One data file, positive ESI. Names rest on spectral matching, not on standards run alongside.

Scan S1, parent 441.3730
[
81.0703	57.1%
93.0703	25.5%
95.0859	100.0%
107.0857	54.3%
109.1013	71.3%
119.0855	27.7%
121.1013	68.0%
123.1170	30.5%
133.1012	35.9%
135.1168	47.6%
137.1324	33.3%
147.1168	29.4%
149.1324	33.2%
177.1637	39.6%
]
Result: Assigned ions: 177.1637 C13H21+, 137.1324 C10H17+, 109.1013 C8H13+, 107.0857 C8H11+, 95.0859 C7H11+, 81.0703 C6H9+. Putatively 22-Hydoxy-2-hopen-1-one (C30H48O2, [M+H]+): CC(C)(O)C1CCC2(C)C1CCC1(C)C2CCC2C3(C)C(=O)C=CC(C)(C)C3CCC21C. Observed at 7.5 min.

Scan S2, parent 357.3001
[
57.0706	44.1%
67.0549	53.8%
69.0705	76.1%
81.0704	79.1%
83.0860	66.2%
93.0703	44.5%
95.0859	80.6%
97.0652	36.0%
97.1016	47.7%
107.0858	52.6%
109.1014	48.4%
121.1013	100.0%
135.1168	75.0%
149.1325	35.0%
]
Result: Fragments: 95.0859 C7H11+, 81.0704 C6H9+, 69.0705 C5H9+. MG 18:1, C21H40O4, [M+H]+ (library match). Observed at 7.5 min.

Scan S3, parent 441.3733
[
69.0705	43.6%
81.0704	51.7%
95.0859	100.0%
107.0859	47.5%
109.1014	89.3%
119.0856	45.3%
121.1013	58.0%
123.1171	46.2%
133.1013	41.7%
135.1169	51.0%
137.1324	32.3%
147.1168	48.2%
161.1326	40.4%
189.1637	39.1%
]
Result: Fragment formulas: 109.1014 C8H13+, 95.0859 C7H11+. 22-Hydoxy-2-hopen-1-one, C30H48O2, [M+H]+, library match (level 2). SMILES CC(C)(O)C1CCC2(C)C1CCC1(C)C2CCC2C3(C)C(=O)C=CC(C)(C)C3CCC21C. Observed at 7.6 min.

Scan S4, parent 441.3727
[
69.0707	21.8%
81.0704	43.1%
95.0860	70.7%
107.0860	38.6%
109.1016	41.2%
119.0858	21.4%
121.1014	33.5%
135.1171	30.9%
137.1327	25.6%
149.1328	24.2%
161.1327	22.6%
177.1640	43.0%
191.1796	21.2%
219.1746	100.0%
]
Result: Fragment formulas: 219.1746 C15H23O+, 177.1640 C13H21+, 95.0860 C7H11+, 81.0704 C6H9+. Tentative: 22-Hydoxy-2-hopen-1-one (C30H48O2, [M+H]+), CC(C)(O)C1CCC2(C)C1CCC1(C)C2CCC2C3(C)C(=O)C=CC(C)(C)C3CCC21C, or a close isomer. Observed at 7.7 min.

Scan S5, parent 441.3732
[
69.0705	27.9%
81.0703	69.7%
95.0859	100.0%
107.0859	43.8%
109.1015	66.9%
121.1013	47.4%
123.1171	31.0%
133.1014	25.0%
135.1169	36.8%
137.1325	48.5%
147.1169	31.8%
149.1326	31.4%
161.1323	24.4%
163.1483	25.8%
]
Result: Main product ions: 95.0859 C7H11+, 81.0703 C6H9+. Level 2: Protopanaxatriol | C30H52O4 | [M+H-2H2O]+ | CC(C)=CCCC(C)(O)C1CCC2(C)C1C(O)CC1C3(C)CCC(O)C(C)(C)C3C(O)CC12C. Observed at 7.9 min.

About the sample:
Species: Euphorbiaceae
Acquired on: Q-Exactive Plus
Study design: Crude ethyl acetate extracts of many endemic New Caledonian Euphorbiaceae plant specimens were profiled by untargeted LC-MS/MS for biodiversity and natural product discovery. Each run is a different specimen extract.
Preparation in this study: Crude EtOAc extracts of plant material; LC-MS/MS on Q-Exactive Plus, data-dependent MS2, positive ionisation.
Setting: New Caledonia
Method: Q-Exactive Plus, ddMS2, positive mode
Material: plant crude extract
Extract: ethyl acetate
Project: New Caledonian Euphorbiaceae part2
Repository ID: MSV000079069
